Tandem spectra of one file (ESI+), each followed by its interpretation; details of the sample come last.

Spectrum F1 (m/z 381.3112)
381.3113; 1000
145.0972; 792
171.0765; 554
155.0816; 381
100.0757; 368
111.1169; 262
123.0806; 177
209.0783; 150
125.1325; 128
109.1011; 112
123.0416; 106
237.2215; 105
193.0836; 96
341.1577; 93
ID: Tentative composition C22H41N2O3+. Elutes at 7.6 min.
Assigned peaks: 381.3113 C22H41N2O3+ precursor | 237.2215 C16H29O+ loss of C6H12N2O2 | 171.0765 C7H11N2O3+ | 155.0816 C7H11N2O2+ | 145.0972 C6H13N2O2+ | 125.1325 C9H17+ | 123.0806 C8H11O+ | 111.1169 C8H15+ | 109.1011 C8H13+ | 100.0757 C5H10NO+

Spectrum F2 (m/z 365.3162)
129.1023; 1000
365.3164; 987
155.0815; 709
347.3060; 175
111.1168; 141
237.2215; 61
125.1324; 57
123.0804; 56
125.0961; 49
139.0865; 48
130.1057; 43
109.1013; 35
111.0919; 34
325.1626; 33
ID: The ion is C22H41N2O2+. Elutes at 7.7 min.
Assigned peaks: 365.3164 C22H41N2O2+ precursor | 347.3060 C22H39N2O+ loss of H2O | 237.2215 C16H29O+ loss of C6H12N2O | 155.0815 C7H11N2O2+ | 139.0865 C7H11N2O+ | 129.1023 C6H13N2O+ | 125.1324 C9H17+ | 125.0961 C8H13O+ | 123.0804 C8H11O+ | 111.1168 C8H15+

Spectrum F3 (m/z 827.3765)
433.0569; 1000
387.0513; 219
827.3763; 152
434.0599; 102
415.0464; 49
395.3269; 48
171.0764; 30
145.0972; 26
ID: Not annotated. Elutes at 8.3 min.

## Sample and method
Source: Streptomyces sp.
MS platform: Q Exactive
This injection: material: culture extract; medium: ISP-2 agar; method: C18 reversed phase, positive mode DDA, Q Exactive; extract: methanol; time: 14 days
Project: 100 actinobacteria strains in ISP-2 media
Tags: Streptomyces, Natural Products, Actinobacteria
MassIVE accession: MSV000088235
